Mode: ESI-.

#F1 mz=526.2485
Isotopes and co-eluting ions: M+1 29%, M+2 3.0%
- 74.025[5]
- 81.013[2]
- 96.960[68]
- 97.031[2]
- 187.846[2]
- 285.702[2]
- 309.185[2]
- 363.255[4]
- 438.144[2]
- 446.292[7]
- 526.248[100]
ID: C26H40NO8S-; most likely C26H41NO8S as [M-H]-. No structure assigned. Class: Steroids and steroid derivatives. Retention time: 10.1 min. Collision energy 30.
Candidates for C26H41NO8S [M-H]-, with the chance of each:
0.24 CC(CCC(=O)NCC(=O)O)C1CCC2C3C(O)C=C4CC(OS(=O)(=O)O)CCC4(C)C3CCC12C
0.76 something else
Peaks:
m/z 526.248 precursor
m/z 446.292 C26H40NO5- (SO3 lost)
m/z 363.255 C22H35O4-
m/z 96.960 HO4S-
m/z 74.025 C2H4NO2-

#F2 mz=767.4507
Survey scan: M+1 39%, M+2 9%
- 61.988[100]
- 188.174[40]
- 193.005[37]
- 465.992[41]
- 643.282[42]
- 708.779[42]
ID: Unassigned. Retention time: 7.7 min. Collision energy 30.

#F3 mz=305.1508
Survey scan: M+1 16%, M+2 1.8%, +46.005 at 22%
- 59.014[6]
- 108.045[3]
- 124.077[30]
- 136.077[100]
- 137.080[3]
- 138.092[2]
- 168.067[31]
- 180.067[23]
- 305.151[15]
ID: Composition C16H21N2O4-; not identified further. Retention time: 7.3 min. Collision energy 30.
Peaks:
m/z 305.151 precursor
m/z 180.067 C9H10NO3-
m/z 168.067 C8H10NO3-
m/z 136.077 C8H10NO-
m/z 124.077 C7H10NO-
m/z 59.014 C2H3O2-

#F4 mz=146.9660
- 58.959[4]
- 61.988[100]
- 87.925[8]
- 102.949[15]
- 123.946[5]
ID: Unassigned. Retention time: 4.4 min. Collision energy 30.

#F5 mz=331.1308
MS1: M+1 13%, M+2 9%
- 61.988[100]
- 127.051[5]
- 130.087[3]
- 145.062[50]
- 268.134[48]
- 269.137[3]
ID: Unassigned. Retention time: 5.6 min. Collision energy 30.

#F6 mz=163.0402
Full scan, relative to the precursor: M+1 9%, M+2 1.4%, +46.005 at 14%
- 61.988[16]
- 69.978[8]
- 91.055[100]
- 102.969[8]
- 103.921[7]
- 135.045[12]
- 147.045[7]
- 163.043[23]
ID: Composition C9H7O3-; not identified further. Retention time: 6.0 min. Collision energy 30.
Peaks:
m/z 135.045 C8H7O2- (CO lost)
m/z 91.055 C7H7- (C2O3 lost)

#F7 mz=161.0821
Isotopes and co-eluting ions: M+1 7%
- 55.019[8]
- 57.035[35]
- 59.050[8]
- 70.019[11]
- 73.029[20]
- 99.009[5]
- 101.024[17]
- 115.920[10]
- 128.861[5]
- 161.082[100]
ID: Composition C7H13O4-; not identified further. Retention time: 5.7 min. Collision energy 30.
Peaks:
m/z 161.082 precursor
m/z 101.024 C4H5O3- (C3H8O lost)
m/z 99.009 C4H3O3- (C3H10O lost)
m/z 73.029 C3H5O2- (C4H8O2 lost)
m/z 59.050 C3H7O-
m/z 57.035 C3H5O-
m/z 55.019 C3H3O-

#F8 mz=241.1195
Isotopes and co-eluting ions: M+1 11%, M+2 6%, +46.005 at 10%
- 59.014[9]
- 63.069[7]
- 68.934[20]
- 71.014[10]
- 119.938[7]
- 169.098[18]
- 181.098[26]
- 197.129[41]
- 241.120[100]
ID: Composition C11H17N2O4-; not identified further. Retention time: 5.5 min. Collision energy 30.
Peaks:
m/z 241.120 precursor
m/z 197.129 C10H17N2O2- (CO2 lost)
m/z 181.098 C9H13N2O2- (C2H4O2 lost)
m/z 169.098 C8H13N2O2- (C3H4O2 lost)
m/z 71.014 C3H3O2-
m/z 59.014 C2H3O2-

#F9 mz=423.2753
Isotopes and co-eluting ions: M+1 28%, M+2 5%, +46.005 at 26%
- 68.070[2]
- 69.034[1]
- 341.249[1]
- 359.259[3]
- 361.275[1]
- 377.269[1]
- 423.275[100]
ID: Composition C24H39O6-; not identified further. Class: Steroids and steroid derivatives. Retention time: 11.1 min. Collision energy 30.
Peaks:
m/z 423.275 precursor
m/z 377.269 C23H37O4- (CH2O2 lost)
m/z 361.275 C23H37O3- (CH2O3 lost)
m/z 359.259 C23H35O3- (CH2O2 + H2O lost)
m/z 69.034 C4H5O-

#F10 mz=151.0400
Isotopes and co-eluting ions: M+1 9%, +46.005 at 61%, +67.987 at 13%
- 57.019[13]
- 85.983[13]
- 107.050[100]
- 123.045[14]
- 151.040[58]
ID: C8H7O3-; most likely C8H8O3 as [M-H]-. No structure assigned. Retention time: 5.4 min. Collision energy 30.
Candidates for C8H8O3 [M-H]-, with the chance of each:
0.39 4-hydroxyphenylacetic acid, O=C(O)Cc1ccc(O)cc1
0.08 Tetrahydrophthalic anhydride, O=C1OC(=O)C2CC=CCC12
0.53 something else
Peaks:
m/z 151.040 precursor
m/z 123.045 C7H7O2- (CO lost)
m/z 107.050 C7H7O- (CO2 lost)

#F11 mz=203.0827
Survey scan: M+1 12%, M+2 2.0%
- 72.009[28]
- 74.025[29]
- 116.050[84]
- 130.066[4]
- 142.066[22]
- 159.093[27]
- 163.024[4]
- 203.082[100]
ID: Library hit: Tryptophan; C11H12N2O2; [M-H]-; C(N)(Cc1c[nH]c2ccccc12)C(=O)O. Class: Indoles and derivatives. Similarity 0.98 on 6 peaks. Retention time: 4.2 min. Collision energy 30.
Peaks:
m/z 203.082 precursor
m/z 159.093 C10H11N2- (CO2 lost)
m/z 142.066 C10H8N- (CH3NO2 lost)
m/z 130.066 C9H8N- from *Cc1c[nH]c2ccccc12
m/z 116.050 C8H6N- from *c1c[nH]c2ccccc12
m/z 74.025 C2H4NO2- glycinate
m/z 72.009 C2H2NO2-

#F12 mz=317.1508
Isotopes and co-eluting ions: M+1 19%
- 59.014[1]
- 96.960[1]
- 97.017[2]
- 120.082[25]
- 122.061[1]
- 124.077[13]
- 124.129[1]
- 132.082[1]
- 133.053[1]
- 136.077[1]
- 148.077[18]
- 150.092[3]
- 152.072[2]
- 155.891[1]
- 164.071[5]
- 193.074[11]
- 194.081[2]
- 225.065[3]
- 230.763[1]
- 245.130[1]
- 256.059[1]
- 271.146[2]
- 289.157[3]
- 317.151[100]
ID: Best ion formula, uncertain: C17H21N2O4-. Retention time: 8.7 min. Collision energy 30.
Peaks:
m/z 317.151 precursor
m/z 271.146 C16H19N2O2- (CH2O2 lost)
m/z 245.130 C14H17N2O2- (C3H4O2 lost)
m/z 194.081 C10H12NO3-
m/z 193.074 C10H11NO3-•
m/z 164.071 C9H10NO2-
m/z 152.072 C8H10NO2-
m/z 150.092 C9H12NO-
m/z 148.077 C9H10NO-
m/z 136.077 C8H10NO-
m/z 132.082 C9H10N-
m/z 124.077 C7H10NO-
m/z 120.082 C8H10N-
m/z 59.014 C2H3O2-

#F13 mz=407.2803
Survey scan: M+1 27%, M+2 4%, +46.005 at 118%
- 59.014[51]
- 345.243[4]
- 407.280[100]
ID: Composition C24H39O5-; not identified further. Class: Steroids and steroid derivatives. Retention time: 11.0 min. Collision energy 30.
Peaks:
m/z 407.280 precursor
m/z 345.243 C22H33O3- (C2H6O2 lost)
m/z 59.014 C2H3O2-

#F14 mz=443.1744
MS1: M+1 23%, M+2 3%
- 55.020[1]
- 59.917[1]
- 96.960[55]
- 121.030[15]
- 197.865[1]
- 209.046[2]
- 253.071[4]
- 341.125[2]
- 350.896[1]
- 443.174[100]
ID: Formula C21H32O8S ([M-H]-), rings plus double bonds: 6. No structure assigned. Retention time: 8.9 min. Collision energy 30.
Peaks:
m/z 443.174 precursor
m/z 341.125 C16H21O8-
m/z 253.071 C12H13O6-
m/z 121.030 C7H5O2-
m/z 96.960 HO4S-

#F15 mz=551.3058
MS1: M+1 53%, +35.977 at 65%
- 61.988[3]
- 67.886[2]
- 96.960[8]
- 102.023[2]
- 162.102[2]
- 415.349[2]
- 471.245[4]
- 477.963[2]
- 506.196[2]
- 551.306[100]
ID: Unknown. Retention time: 11.2 min. Collision energy 30.

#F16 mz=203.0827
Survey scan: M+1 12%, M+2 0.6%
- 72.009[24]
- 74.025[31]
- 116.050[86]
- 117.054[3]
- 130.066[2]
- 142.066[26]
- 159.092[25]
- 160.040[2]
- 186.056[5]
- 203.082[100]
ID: Neutral formula C11H12N2O2 ([M-H]-); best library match Tryptophan, SMILES NC(Cc1c[nH]c2ccccc12)C(=O)O. Belongs to Indoles and derivatives. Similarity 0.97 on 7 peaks. Retention time: 4.5 min. Collision energy 30.
Peaks:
m/z 203.082 precursor
m/z 186.056 C11H8NO2- (NH3 lost)
m/z 159.092 C10H11N2- (CO2 lost)
m/z 142.066 C10H8N- (CH3NO2 lost)
m/z 130.066 C9H8N- from *Cc1c[nH]c2ccccc12
m/z 116.050 C8H6N- from *c1c[nH]c2ccccc12
m/z 74.025 C2H4NO2- glycinate
m/z 72.009 C2H2NO2-

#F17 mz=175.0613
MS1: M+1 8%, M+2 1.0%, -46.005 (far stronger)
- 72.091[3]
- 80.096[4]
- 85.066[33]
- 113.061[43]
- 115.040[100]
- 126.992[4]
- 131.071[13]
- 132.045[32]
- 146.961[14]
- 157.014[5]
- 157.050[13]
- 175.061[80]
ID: Putatively 2-Isopropylmalic acid (C7H12O5, [M-H]-): CC(C)C(O)(CC(=O)O)C(=O)O. Class: Lipids and lipid-like molecules > Fatty Acyls. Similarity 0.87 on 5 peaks. Retention time: 4.9 min. Collision energy 30.
Peaks:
m/z 175.061 precursor
m/z 157.050 C7H9O4- (H2O lost)
m/z 131.071 C6H11O3- (CO2 lost)
m/z 115.040 C5H7O3- from *C(O)(C(=O)O)C(C)C
m/z 113.061 C6H9O2- (CH2O3 lost)
m/z 85.066 C5H9O- (C2H2O4 lost)

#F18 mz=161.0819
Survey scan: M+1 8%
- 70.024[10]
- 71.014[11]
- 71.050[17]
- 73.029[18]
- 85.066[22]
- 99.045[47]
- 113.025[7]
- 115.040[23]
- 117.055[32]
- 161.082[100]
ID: Composition C7H13O4-; not identified further. Retention time: 4.5 min. Collision energy 30.
Peaks:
m/z 161.082 precursor
m/z 117.055 C5H9O3- (C2H4O lost)
m/z 115.040 C5H7O3- (C2H6O lost)
m/z 113.025 C5H5O3- (C2H8O lost)
m/z 99.045 C5H7O2- (C2H6O2 lost)
m/z 85.066 C5H9O- (C2H4O3 lost)
m/z 73.029 C3H5O2- (C4H8O2 lost)
m/z 71.050 C4H7O- (C3H6O3 lost)
m/z 71.014 C3H3O2- (C4H10O2 lost)

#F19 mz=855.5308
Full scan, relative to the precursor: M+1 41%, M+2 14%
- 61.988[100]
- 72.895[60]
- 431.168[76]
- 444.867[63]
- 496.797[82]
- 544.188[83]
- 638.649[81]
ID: Not annotated. Retention time: 8.1 min. Collision energy 30.

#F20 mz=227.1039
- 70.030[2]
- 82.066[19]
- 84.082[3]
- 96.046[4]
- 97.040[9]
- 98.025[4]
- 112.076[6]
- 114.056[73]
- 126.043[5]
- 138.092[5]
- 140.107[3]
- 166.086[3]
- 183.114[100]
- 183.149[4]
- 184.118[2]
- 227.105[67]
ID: C10H15N2O4-; most likely C10H16N2O4 as [M-H]-. No structure assigned. Class: Carboxylic acids and derivatives. Retention time: 4.7 min. Collision energy 30.
Peaks:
m/z 227.105 precursor
m/z 183.114 C9H15N2O2- (CO2 lost)
m/z 138.092 C8H12NO- (C2H3NO3 lost)
m/z 114.056 C5H8NO2-
m/z 112.076 C6H10NO-
m/z 97.040 C4H5N2O-
m/z 96.046 C5H6NO-
m/z 82.066 C5H8N-

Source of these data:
MS platform: Thermo Scientific Q Exactive Plus
